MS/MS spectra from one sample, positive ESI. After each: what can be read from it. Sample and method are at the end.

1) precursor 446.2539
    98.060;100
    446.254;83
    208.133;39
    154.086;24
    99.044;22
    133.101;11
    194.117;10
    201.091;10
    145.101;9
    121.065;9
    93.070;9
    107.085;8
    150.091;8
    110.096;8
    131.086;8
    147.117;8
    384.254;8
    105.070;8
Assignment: Ion formula C25H36NO6+; adduct and structure open. Possibly formed in the source. tR 484 s.
Peak formulas, by exact mass: 93.070: C7H9+; 98.060: C5H8NO+; 99.044: C5H7O2+; 105.070: C8H9+; 107.085: C8H11+; 110.096: C7H12N+; 121.065: C8H9O+; 131.086: C10H11+; 145.101: C11H13+; 147.117: C11H15+; 150.091: C9H12NO+; 154.086: C8H12NO2+; 194.117: C11H16NO2+; 201.091: C13H13O2+; 208.133: C12H18NO2+; 384.254: C24H34NO3+ loss of CH2O3; 446.254: C25H36NO6+ precursor

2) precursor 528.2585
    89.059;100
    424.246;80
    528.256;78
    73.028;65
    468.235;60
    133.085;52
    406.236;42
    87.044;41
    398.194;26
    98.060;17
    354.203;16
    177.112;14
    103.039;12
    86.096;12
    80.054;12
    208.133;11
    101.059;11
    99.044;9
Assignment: C27H39NNaO8+; most likely C27H39NO8 as [M+Na]+. No structure assigned. tR 485 s.
Peak formulas, by exact mass: 73.028: C3H5O2+; 86.096: C5H12N+; 87.044: C4H7O2+; 98.060: C5H8NO+; 99.044: C5H7O2+; 101.059: C5H9O2+; 103.039: C4H7O3+; 208.133: C12H18NO2+; 354.203: C20H29NNaO3+ loss of C7H10O5; 398.194: C21H29NNaO5+ loss of C6H10O3; 406.236: C24H33NNaO3+ loss of C3H6O5; 424.246: C24H35NNaO4+ loss of C3H4O4; 468.235: C25H35NNaO6+ loss of C2H4O2; 528.256: C27H39NNaO8+ precursor

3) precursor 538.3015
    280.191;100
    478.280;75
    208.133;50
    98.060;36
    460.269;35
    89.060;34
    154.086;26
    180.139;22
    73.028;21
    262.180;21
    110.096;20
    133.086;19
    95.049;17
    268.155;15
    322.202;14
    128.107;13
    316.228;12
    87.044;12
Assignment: Ion formula C28H44NO9+; adduct and structure open. tR 487 s.
Peak formulas, by exact mass: 73.028: C3H5O2+; 87.044: C4H7O2+; 89.060: C4H9O2+; 95.049: C6H7O+; 98.060: C5H8NO+; 110.096: C7H12N+; 128.107: C7H14NO+; 154.086: C8H12NO2+; 180.139: C11H18NO+; 208.133: C12H18NO2+; 262.180: C16H24NO2+; 268.155: C14H22NO4+; 280.191: C16H26NO3+; 316.228: C20H30NO2+; 322.202: C18H28NO4+; 460.269: C26H38NO6+ loss of C2H6O3; 478.280: C26H40NO7+ loss of C2H4O2

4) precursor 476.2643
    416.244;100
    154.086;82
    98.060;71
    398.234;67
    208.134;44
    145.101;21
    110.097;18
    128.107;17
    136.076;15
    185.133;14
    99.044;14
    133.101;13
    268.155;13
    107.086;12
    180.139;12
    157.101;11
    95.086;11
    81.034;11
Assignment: C26H38NO7+; most likely C26H37NO7 as [M+H]+. No structure assigned. tR 490 s.
Peak formulas, by exact mass: 81.034: C5H5O+; 95.086: C7H11+; 98.060: C5H8NO+; 99.044: C5H7O2+; 107.086: C8H11+; 110.097: C7H12N+; 128.107: C7H14NO+; 136.076: C8H10NO+; 145.101: C11H13+; 154.086: C8H12NO2+; 157.101: C12H13+; 180.139: C11H18NO+; 185.133: C14H17+; 208.134: C12H18NO2+; 268.155: C14H22NO4+; 398.234: C24H32NO4+ loss of C2H6O3; 416.244: C24H34NO5+ loss of C2H4O2

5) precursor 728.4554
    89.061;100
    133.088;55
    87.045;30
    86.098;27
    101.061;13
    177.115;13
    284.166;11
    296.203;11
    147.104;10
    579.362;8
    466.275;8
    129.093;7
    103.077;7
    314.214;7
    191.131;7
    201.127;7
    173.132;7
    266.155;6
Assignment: No annotation. tR 490 s.

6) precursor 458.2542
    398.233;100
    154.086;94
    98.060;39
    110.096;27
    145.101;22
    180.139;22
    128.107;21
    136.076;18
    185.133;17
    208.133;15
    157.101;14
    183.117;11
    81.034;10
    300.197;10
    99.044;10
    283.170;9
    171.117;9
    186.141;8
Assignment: Ion formula C26H36NO6+; adduct and structure open. tR 490 s.
Peak formulas, by exact mass: 81.034: C5H5O+; 98.060: C5H8NO+; 99.044: C5H7O2+; 110.096: C7H12N+; 128.107: C7H14NO+; 136.076: C8H10NO+; 145.101: C11H13+; 154.086: C8H12NO2+; 157.101: C12H13+; 171.117: C13H15+; 180.139: C11H18NO+; 183.117: C14H15+; 185.133: C14H17+; 208.133: C12H18NO2+; 283.170: C19H23O2+ loss of C7H13NO4; 300.197: C19H26NO2+ loss of C7H10O4; 398.233: C24H32NO4+ loss of C2H4O2

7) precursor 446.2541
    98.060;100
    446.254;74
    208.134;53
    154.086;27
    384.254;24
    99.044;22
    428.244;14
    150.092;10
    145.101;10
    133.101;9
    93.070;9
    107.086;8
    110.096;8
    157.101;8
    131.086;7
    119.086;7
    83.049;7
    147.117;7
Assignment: Ion formula C25H36NO6+; adduct and structure open. tR 493 s.
Peak formulas, by exact mass: 83.049: C5H7O+; 93.070: C7H9+; 98.060: C5H8NO+; 99.044: C5H7O2+; 107.086: C8H11+; 110.096: C7H12N+; 119.086: C9H11+; 131.086: C10H11+; 145.101: C11H13+; 147.117: C11H15+; 150.092: C9H12NO+; 154.086: C8H12NO2+; 157.101: C12H13+; 208.134: C12H18NO2+; 384.254: C24H34NO3+ loss of CH2O3; 428.244: C25H34NO5+ loss of H2O; 446.254: C25H36NO6+ precursor

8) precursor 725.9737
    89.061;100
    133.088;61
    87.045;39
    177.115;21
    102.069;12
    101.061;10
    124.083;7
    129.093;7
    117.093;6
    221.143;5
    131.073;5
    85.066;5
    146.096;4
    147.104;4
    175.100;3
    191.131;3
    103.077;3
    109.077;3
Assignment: No annotation. tR 499 s.

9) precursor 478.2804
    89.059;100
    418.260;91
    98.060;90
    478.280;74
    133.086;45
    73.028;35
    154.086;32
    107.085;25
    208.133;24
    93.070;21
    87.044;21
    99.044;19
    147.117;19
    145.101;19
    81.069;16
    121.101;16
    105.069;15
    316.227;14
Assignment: Best ion formula, uncertain: C26H40NO7+. tR 500 s.
Peak formulas, by exact mass: 73.028: C3H5O2+; 81.069: C6H9+; 87.044: C4H7O2+; 93.070: C7H9+; 98.060: C5H8NO+; 99.044: C5H7O2+; 105.069: C8H9+; 107.085: C8H11+; 121.101: C9H13+; 145.101: C11H13+; 147.117: C11H15+; 154.086: C8H12NO2+; 208.133: C12H18NO2+; 316.227: C20H30NO2+ loss of C6H10O5; 418.260: C24H36NO5+ loss of C2H4O2; 478.280: C26H40NO7+ precursor

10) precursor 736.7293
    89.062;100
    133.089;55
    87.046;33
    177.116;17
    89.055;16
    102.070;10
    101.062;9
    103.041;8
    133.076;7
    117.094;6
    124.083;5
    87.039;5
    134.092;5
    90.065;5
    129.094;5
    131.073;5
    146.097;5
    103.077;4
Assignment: Unassigned. tR 501 s.

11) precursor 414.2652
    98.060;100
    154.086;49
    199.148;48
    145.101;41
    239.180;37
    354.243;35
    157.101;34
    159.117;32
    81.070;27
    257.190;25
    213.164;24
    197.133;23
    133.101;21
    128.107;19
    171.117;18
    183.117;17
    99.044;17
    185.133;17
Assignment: Ion formula C25H36NO4+; adduct and structure open. tR 501 s.
Peak formulas, by exact mass: 81.070: C6H9+; 98.060: C5H8NO+; 99.044: C5H7O2+; 128.107: C7H14NO+; 145.101: C11H13+; 154.086: C8H12NO2+; 157.101: C12H13+; 159.117: C12H15+; 171.117: C13H15+; 183.117: C14H15+; 185.133: C14H17+; 197.133: C15H17+; 199.148: C15H19+; 213.164: C16H21+; 239.180: C18H23+ loss of C7H13NO4; 257.190: C18H25O+ loss of C7H11NO3; 354.243: C23H32NO2+ loss of C2H4O2

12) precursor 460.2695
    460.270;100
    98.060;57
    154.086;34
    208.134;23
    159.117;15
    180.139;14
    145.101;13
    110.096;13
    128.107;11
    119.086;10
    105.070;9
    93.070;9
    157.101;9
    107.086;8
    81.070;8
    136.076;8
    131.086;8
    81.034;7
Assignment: Ion formula C26H38NO6+; adduct and structure open. tR 503 s.
Peak formulas, by exact mass: 81.034: C5H5O+; 81.070: C6H9+; 93.070: C7H9+; 98.060: C5H8NO+; 105.070: C8H9+; 107.086: C8H11+; 110.096: C7H12N+; 119.086: C9H11+; 128.107: C7H14NO+; 131.086: C10H11+; 136.076: C8H10NO+; 145.101: C11H13+; 154.086: C8H12NO2+; 157.101: C12H13+; 159.117: C12H15+; 180.139: C11H18NO+; 208.134: C12H18NO2+; 460.270: C26H38NO6+ precursor

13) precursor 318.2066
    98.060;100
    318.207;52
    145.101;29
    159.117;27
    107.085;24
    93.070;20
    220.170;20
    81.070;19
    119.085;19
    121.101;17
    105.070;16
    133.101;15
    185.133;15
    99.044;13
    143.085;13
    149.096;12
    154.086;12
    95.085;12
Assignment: Ion formula C19H28NO3+; adduct and structure open. tR 503 s.
Peak formulas, by exact mass: 81.070: C6H9+; 93.070: C7H9+; 95.085: C7H11+; 98.060: C5H8NO+; 99.044: C5H7O2+; 105.070: C8H9+; 107.085: C8H11+; 119.085: C9H11+ loss of C10H17NO3; 121.101: C9H13+ loss of C10H15NO3; 143.085: C11H11+ loss of C8H17NO3; 145.101: C11H13+ loss of C8H15NO3; 149.096: C10H13O+ loss of C9H15NO2; 154.086: C8H12NO2+ loss of C11H16O; 159.117: C12H15+ loss of C7H13NO3; 185.133: C14H17+ loss of C5H11NO3; 220.170: C14H22NO+ loss of C5H6O2; 318.207: C19H28NO3+ precursor

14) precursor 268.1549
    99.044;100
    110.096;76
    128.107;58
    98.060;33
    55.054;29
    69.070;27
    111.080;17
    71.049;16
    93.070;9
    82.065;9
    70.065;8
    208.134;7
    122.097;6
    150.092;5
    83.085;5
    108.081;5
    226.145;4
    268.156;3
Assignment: Ion formula C14H22NO4+; adduct and structure open. Possibly formed in the source. tR 504 s.
Peak formulas, by exact mass: 55.054: C4H7+; 69.070: C5H9+ loss of C9H13NO4; 70.065: C4H8N+ loss of C10H14O4; 71.049: C4H7O+ loss of C10H15NO3; 82.065: C5H8N+ loss of C9H14O4; 83.085: C6H11+ loss of C8H11NO4; 93.070: C7H9+ loss of C7H13NO4; 98.060: C5H8NO+ loss of C9H14O3; 99.044: C5H7O2+ loss of C9H15NO2; 108.081: C7H10N+ loss of C7H12O4; 110.096: C7H12N+ loss of C7H10O4; 111.080: C7H11O+ loss of C7H11NO3; 122.097: C8H12N+ loss of C6H10O4; 128.107: C7H14NO+ loss of C7H8O3; 150.092: C9H12NO+ loss of C5H10O3; 208.134: C12H18NO2+ loss of C2H4O2; 226.145: C12H20NO3+ loss of C2H2O; 268.156: C14H22NO4+ precursor

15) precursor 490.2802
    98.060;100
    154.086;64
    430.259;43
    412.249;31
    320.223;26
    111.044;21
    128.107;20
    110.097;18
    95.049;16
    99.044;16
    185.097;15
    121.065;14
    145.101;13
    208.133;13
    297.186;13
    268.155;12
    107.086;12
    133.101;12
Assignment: Ion formula C27H40NO7+; adduct and structure open. tR 504 s.
Peak formulas, by exact mass: 95.049: C6H7O+; 98.060: C5H8NO+; 99.044: C5H7O2+; 107.086: C8H11+; 110.097: C7H12N+; 111.044: C6H7O2+; 121.065: C8H9O+; 128.107: C7H14NO+; 145.101: C11H13+; 154.086: C8H12NO2+; 185.097: C13H13O+; 208.133: C12H18NO2+; 268.155: C14H22NO4+; 297.186: C20H25O2+ loss of C7H15NO5; 320.223: C19H30NO3+ loss of C8H10O4; 412.249: C25H34NO4+ loss of C2H6O3; 430.259: C25H36NO5+ loss of C2H4O2

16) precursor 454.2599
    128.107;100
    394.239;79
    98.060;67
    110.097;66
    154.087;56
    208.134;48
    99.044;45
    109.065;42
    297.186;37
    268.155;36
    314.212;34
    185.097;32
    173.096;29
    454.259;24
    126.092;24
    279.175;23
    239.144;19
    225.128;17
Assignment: Ion formula C27H36NO5+; adduct and structure open. tR 506 s.
Peak formulas, by exact mass: 98.060: C5H8NO+; 99.044: C5H7O2+; 109.065: C7H9O+; 110.097: C7H12N+; 126.092: C7H12NO+; 128.107: C7H14NO+; 154.087: C8H12NO2+; 173.096: C12H13O+; 185.097: C13H13O+; 208.134: C12H18NO2+; 225.128: C16H17O+; 239.144: C17H19O+; 268.155: C14H22NO4+ loss of C13H14O; 279.175: C20H23O+ loss of C7H13NO4; 297.186: C20H25O2+ loss of C7H11NO3; 314.212: C20H28NO2+ loss of C7H8O3; 394.239: C25H32NO3+ loss of C2H4O2; 454.259: C27H36NO5+ precursor

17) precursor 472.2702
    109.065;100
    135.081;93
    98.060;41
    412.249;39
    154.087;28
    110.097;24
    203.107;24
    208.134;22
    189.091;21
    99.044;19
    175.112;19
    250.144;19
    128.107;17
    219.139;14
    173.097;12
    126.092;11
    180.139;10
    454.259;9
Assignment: Ion formula C27H38NO6+; adduct and structure open. tR 506 s.
Peak formulas, by exact mass: 98.060: C5H8NO+; 99.044: C5H7O2+; 109.065: C7H9O+; 110.097: C7H12N+; 126.092: C7H12NO+; 128.107: C7H14NO+; 135.081: C9H11O+; 154.087: C8H12NO2+; 173.097: C12H13O+; 175.112: C12H15O+; 180.139: C11H18NO+; 189.091: C12H13O2+; 203.107: C13H15O2+; 208.134: C12H18NO2+; 219.139: C14H19O2+; 250.144: C14H20NO3+; 412.249: C25H34NO4+ loss of C2H4O2; 454.259: C27H36NO5+ loss of H2O

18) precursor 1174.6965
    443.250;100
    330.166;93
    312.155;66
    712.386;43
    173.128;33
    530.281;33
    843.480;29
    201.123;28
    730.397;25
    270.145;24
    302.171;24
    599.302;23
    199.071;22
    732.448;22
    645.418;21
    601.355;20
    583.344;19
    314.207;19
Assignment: Not annotated. tR 512 s.

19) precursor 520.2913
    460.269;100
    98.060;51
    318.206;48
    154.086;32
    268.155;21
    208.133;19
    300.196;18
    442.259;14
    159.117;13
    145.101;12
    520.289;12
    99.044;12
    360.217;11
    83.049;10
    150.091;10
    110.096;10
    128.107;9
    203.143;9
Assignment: Ion formula C28H42NO8+; adduct and structure open. tR 515 s.
Peak formulas, by exact mass: 83.049: C5H7O+; 98.060: C5H8NO+; 99.044: C5H7O2+; 110.096: C7H12N+; 128.107: C7H14NO+; 145.101: C11H13+; 150.091: C9H12NO+; 154.086: C8H12NO2+; 159.117: C12H15+; 203.143: C14H19O+; 208.133: C12H18NO2+; 268.155: C14H22NO4+; 300.196: C19H26NO2+; 318.206: C19H28NO3+; 360.217: C21H30NO4+ loss of C7H12O4; 442.259: C26H36NO5+ loss of C2H6O3; 460.269: C26H38NO6+ loss of C2H4O2; 520.289: C28H42NO8+ precursor

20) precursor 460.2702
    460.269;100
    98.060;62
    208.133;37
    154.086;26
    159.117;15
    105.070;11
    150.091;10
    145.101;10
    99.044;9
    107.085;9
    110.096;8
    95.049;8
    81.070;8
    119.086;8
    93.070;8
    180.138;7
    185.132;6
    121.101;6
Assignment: Ion formula C26H38NO6+; adduct and structure open. tR 515 s.
Peak formulas, by exact mass: 81.070: C6H9+; 93.070: C7H9+; 95.049: C6H7O+; 98.060: C5H8NO+; 99.044: C5H7O2+; 105.070: C8H9+; 107.085: C8H11+; 110.096: C7H12N+; 119.086: C9H11+; 121.101: C9H13+; 145.101: C11H13+; 150.091: C9H12NO+; 154.086: C8H12NO2+; 159.117: C12H15+; 180.138: C11H18NO+; 185.132: C14H17+; 208.133: C12H18NO2+; 460.269: C26H38NO6+ precursor

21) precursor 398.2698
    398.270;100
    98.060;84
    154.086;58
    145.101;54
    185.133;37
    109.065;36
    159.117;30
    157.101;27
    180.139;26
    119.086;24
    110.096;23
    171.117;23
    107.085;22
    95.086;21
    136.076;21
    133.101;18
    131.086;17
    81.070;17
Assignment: Best ion formula, uncertain: C25H36NO3+. tR 524 s.
Peak formulas, by exact mass: 81.070: C6H9+; 95.086: C7H11+; 98.060: C5H8NO+; 107.085: C8H11+; 109.065: C7H9O+; 110.096: C7H12N+; 119.086: C9H11+; 131.086: C10H11+; 136.076: C8H10NO+; 145.101: C11H13+; 154.086: C8H12NO2+; 157.101: C12H13+; 159.117: C12H15+; 171.117: C13H15+; 180.139: C11H18NO+; 185.133: C14H17+; 398.270: C25H36NO3+ precursor

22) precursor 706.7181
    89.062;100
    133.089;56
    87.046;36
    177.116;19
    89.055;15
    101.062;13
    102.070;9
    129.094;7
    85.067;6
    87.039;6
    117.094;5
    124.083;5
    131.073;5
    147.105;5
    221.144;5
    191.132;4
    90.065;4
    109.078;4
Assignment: No confident match or formula. tR 528 s.

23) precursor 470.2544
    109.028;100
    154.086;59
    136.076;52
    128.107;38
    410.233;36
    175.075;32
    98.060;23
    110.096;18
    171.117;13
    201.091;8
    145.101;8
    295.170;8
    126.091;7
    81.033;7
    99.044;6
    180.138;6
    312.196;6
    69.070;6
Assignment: Ion formula C27H36NO6+; adduct and structure open. tR 530 s.
Peak formulas, by exact mass: 69.070: C5H9+; 81.033: C5H5O+; 98.060: C5H8NO+; 99.044: C5H7O2+; 109.028: C6H5O2+; 110.096: C7H12N+; 126.091: C7H12NO+; 128.107: C7H14NO+; 136.076: C8H10NO+; 145.101: C11H13+; 154.086: C8H12NO2+; 171.117: C13H15+; 175.075: C11H11O2+; 180.138: C11H18NO+; 201.091: C13H13O2+; 295.170: C20H23O2+ loss of C7H13NO4; 312.196: C20H26NO2+ loss of C7H10O4; 410.233: C25H32NO4+ loss of C2H4O2

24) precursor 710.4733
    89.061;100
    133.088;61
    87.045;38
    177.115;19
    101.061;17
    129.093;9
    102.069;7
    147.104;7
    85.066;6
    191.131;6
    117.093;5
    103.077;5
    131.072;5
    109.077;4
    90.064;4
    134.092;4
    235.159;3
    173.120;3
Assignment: Unknown. tR 534 s.

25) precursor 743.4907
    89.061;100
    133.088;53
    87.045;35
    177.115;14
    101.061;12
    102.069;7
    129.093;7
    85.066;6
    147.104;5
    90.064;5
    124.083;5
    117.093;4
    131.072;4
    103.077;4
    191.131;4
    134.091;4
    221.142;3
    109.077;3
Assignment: Unassigned. tR 534 s.

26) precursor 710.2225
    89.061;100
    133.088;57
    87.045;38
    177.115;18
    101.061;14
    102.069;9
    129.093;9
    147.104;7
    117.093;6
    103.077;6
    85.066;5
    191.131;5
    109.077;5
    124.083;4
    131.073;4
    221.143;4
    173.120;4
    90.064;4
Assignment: No annotation. tR 534 s.

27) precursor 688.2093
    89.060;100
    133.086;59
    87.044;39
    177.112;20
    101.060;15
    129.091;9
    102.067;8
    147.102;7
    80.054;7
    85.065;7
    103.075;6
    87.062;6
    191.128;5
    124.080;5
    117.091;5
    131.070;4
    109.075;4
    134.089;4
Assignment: C29H38NO18+ fits the precursor and fragments; [M+NH4]+ of C29H34O18. Structure not assigned. tR 535 s.
Peak formulas, by exact mass: 85.065: C5H9O+; 87.044: C4H7O2+; 89.060: C4H9O2+; 101.060: C5H9O2+; 103.075: C5H11O2+; 117.091: C6H13O2+; 129.091: C7H13O2+; 131.070: C6H11O3+; 147.102: C7H15O3+; 177.112: C8H17O4+; 191.128: C9H19O4+

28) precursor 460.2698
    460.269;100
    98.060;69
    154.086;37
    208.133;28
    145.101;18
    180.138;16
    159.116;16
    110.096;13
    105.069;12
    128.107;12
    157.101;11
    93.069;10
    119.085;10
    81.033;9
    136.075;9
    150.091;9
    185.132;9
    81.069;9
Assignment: Ion formula C26H38NO6+; adduct and structure open. tR 535 s.
Peak formulas, by exact mass: 81.033: C5H5O+; 81.069: C6H9+; 93.069: C7H9+; 98.060: C5H8NO+; 105.069: C8H9+; 110.096: C7H12N+; 119.085: C9H11+; 128.107: C7H14NO+; 136.075: C8H10NO+; 145.101: C11H13+; 150.091: C9H12NO+; 154.086: C8H12NO2+; 157.101: C12H13+; 159.116: C12H15+; 180.138: C11H18NO+; 185.132: C14H17+; 208.133: C12H18NO2+; 460.269: C26H38NO6+ precursor

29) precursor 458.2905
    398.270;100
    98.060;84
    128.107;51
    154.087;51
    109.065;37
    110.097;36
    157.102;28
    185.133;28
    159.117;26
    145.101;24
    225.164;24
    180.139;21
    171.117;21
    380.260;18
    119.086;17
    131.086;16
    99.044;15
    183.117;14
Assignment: Ion formula C27H40NO5+; adduct and structure open. tR 541 s.
Peak formulas, by exact mass: 98.060: C5H8NO+; 99.044: C5H7O2+; 109.065: C7H9O+; 110.097: C7H12N+; 119.086: C9H11+; 128.107: C7H14NO+; 131.086: C10H11+; 145.101: C11H13+; 154.087: C8H12NO2+; 157.102: C12H13+; 159.117: C12H15+; 171.117: C13H15+; 180.139: C11H18NO+; 183.117: C14H15+; 185.133: C14H17+; 225.164: C17H21+; 380.260: C25H34NO2+ loss of C2H6O3; 398.270: C25H36NO3+ loss of C2H4O2

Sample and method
Organism: Burkholderia
Mass spectrometer: Orbitrap ID-X
This injection: method: Orbitrap ID-X LC-MS/MS; extract: XAD resin
Project: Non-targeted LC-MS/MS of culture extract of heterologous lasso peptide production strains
